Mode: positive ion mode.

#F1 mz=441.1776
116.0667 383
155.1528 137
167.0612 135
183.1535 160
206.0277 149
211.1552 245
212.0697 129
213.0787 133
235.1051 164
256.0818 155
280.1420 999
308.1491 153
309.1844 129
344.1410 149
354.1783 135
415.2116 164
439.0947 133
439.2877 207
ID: Level 4: C20H21FN8O3 | [M+H]+. RT = 4.6 min

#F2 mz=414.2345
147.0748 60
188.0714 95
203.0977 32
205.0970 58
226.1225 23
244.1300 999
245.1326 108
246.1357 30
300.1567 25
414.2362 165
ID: Likely formula C18H31N5O6 ([M+H]+, ion C18H32N5O6+). Likely class: Polypeptides. Confidence 0.98. RT = 1.1 min.
Peaks: m/z 188.0714 C11H10NO2+; m/z 205.0970 C11H13N2O2+; m/z 414.2362 precursor
Candidates for C18H31N5O6 [M+H]+, with the chance of each: CC(N)C(=O)NC(C(=O)N1CCCC1C(=O)NC(CCC(N)=O)C(=O)O)C(C)C (in silico) 6%; CCC(C)C(NC(=O)CN)C(=O)N1CCCC1C(=O)NC(CCC(N)=O)C(=O)O (in silico) 6%; CC(C)CC(NC(=O)CN)C(=O)N1CCCC1C(=O)NC(CCC(N)=O)C(=O)O (in silico) 4%; something else 84%

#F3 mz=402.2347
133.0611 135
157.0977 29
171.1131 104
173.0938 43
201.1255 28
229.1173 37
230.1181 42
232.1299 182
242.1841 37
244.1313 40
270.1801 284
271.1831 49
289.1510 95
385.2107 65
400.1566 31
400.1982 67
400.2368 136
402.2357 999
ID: Likely formula C17H31N5O6 ([M+H]+, ion C17H32N5O6+). Confidence 0.96. RT = 1.4 min.
Peaks: m/z 133.0611 C4H9N2O3+; m/z 157.0977 C7H13N2O2+; m/z 171.1131 C8H15N2O2+; m/z 229.1173 C10H17N2O4+; m/z 230.1181 C14H16NO2+; m/z 232.1299 C9H18N3O4+; m/z 242.1841 C12H24N3O2+; m/z 270.1801 C13H24N3O3+; m/z 385.2107 C17H29N4O6+; m/z 402.2357 precursor

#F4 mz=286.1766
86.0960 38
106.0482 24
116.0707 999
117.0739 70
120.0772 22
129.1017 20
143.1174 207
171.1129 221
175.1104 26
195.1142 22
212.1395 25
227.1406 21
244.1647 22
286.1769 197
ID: Likely formula C13H23N3O4 ([M+H]+, ion C13H24N3O4+). Confidence 0.94. RT = 2.0 min.
Peaks: m/z 116.0707 C5H10NO2+; m/z 143.1174 C7H15N2O+; m/z 171.1129 C8H15N2O2+; m/z 286.1769 precursor
Candidates for C13H23N3O4 [M+H]+, with the chance of each: Ala-Val-Pro, CC(N)C(=O)NC(C(=O)N1CCCC1C(=O)O)C(C)C 5%; CC(C)CC(N)C(=O)NCC(=O)N1CCCC1C(=O)O 5%; Gly-Leu-Pro, CC(C)CC(NC(=O)CN)C(=O)N1CCCC1C(=O)O 4%; something else 86%

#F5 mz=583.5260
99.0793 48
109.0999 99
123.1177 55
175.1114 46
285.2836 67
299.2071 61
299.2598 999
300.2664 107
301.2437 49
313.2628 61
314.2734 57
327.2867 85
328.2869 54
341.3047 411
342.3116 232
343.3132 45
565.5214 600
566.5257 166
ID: Tentative composition C36H71O5+. RT = 9.6 min.
Peaks: m/z 99.0793 C6H11O+; m/z 109.0999 C8H13+; m/z 123.1177 C9H15+; m/z 175.1114 C12H15O+; m/z 299.2598 C18H35O3+; m/z 327.2867 C20H39O3+; m/z 341.3047 C21H41O3+; m/z 565.5214 C36H69O4+

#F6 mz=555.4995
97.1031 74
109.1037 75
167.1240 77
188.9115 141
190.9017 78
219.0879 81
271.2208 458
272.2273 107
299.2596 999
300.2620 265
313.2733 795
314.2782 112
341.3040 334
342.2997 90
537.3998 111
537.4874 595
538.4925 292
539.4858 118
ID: Likely formula C34H66O5 ([M+H]+, ion C34H67O5+). Likely class: Glycerolipids. Confidence 0.95. RT = 9.1 min.
Peaks: m/z 299.2596 C18H35O3+; m/z 313.2733 C19H37O3+; m/z 341.3040 C21H41O3+; m/z 537.4874 C34H65O4+

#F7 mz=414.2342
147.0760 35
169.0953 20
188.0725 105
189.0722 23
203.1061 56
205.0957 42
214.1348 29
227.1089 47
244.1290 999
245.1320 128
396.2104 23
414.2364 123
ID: Likely formula C18H31N5O6 ([M+H]+, ion C18H32N5O6+). Likely class: Polypeptides. Confidence 0.96. RT = 1.1 min.
Peaks: m/z 188.0725 C11H10NO2+; m/z 203.1061 C13H15O2+; m/z 205.0957 C11H13N2O2+; m/z 227.1089 C15H15O2+; m/z 244.1290 C10H18N3O4+; m/z 414.2364 precursor
Candidates for C18H31N5O6 [M+H]+, with the chance of each: CC(N)C(=O)NC(C(=O)N1CCCC1C(=O)NC(CCC(N)=O)C(=O)O)C(C)C (in silico) 6%; CCC(C)C(NC(=O)CN)C(=O)N1CCCC1C(=O)NC(CCC(N)=O)C(=O)O (in silico) 6%; CC(C)CC(NC(=O)CN)C(=O)N1CCCC1C(=O)NC(CCC(N)=O)C(=O)O (in silico) 4%; something else 84%

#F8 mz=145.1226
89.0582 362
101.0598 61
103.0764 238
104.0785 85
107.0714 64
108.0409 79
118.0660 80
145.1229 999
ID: Likely formula C8H16O2 ([M+H]+, ion C8H17O2+). Confidence 0.95. RT = 4.6 min.
Peaks: m/z 101.0598 C5H9O2+; m/z 103.0764 C5H11O2+; m/z 145.1229 precursor
Candidates for C8H16O2 [M+H]+, with the chance of each: Methyl heptanoate, CCCCCCC(=O)OC 30%; octanoate, CCCCCCCC(=O)O 30%; Methyl 2-methylhexanoate, CCCCC(C)C(=O)OC 4%; 6-Methylheptanoic acid, CC(C)CCCCC(=O)O 4%; 2-Methylheptanoic acid, CCCCCC(C)C(=O)O 3%; something else 29%

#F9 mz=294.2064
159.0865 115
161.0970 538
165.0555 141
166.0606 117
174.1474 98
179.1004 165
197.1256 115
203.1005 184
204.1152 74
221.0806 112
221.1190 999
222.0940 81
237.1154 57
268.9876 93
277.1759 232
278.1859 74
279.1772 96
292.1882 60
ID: Composition C17H28NO3+; not identified further. Confidence 0.92. RT = 6.0 min.
Peaks: m/z 161.0970 C11H13O+; m/z 165.0555 C9H9O3+; m/z 174.1474 C9H20NO2+; m/z 221.1190 C13H17O3+

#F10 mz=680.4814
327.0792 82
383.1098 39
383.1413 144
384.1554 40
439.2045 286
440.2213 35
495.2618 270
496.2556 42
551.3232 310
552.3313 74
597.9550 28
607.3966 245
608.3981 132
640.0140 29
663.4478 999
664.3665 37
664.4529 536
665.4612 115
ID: Composition C42H67NO4P+; not identified further. Likely class: Organic phosphoric acids and derivatives. Confidence 0.94. RT = 9.1 min.
Peaks: m/z 383.1413 C22H24O4P+; m/z 439.2045 C26H32O4P+; m/z 495.2618 C30H40O4P+; m/z 496.2556 C29H39NO4P+; m/z 551.3232 C34H48O4P+; m/z 607.3966 C38H56O4P+; m/z 663.4478 C42H64O4P+; m/z 664.4529 C41H63NO4P+

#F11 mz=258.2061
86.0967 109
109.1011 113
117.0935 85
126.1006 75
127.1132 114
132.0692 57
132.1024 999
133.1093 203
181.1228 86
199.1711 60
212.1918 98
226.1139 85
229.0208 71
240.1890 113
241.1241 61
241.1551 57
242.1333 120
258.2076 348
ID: Likely formula C14H27NO3 ([M+H]+, ion C14H28NO3+). Likely class: Carboxylic acids and derivatives. Confidence 0.96. RT = 5.0 min.
Peaks: m/z 86.0967 C5H12N+; m/z 109.1011 C8H13+; m/z 127.1132 C8H15O+; m/z 132.1024 C6H14NO2+; m/z 181.1228 C11H17O2+; m/z 199.1711 C12H23O2+; m/z 258.2076 precursor
Candidates for C14H27NO3 [M+H]+, with the chance of each: Leu-C8:0, CCCCCCCC(=O)NC(CC(C)C)C(=O)O 14%; 3-methyl-2-(octanoylamino)pentanoic acid, CCCCCCCC(=O)NC(C(=O)O)C(C)CC (in silico) 9%; something else 77%

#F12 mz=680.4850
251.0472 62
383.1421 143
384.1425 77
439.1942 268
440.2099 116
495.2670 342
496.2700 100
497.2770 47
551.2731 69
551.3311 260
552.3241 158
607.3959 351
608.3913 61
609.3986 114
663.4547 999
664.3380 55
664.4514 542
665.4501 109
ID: Composition C42H67NO4P+; not identified further. Likely class: Organic phosphoric acids and derivatives. Confidence 0.94. RT = 9.1 min.
Peaks: m/z 383.1421 C22H24O4P+; m/z 495.2670 C30H40O4P+; m/z 497.2770 C30H42O4P+; m/z 551.3311 C34H48O4P+; m/z 552.3241 C33H47NO4P+; m/z 607.3959 C38H56O4P+; m/z 608.3913 C37H55NO4P+; m/z 663.4547 C42H64O4P+; m/z 664.4514 C41H63NO4P+

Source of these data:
Species: Staphylococcus epidermidis
Acquired on: maXis
Material: bacterial culture supernatant extract
Extract: methanol
Setting: healthy human skin isolate
Medium: Tryptic Soy Broth
Study: Staphylococcus healthy skin isolates
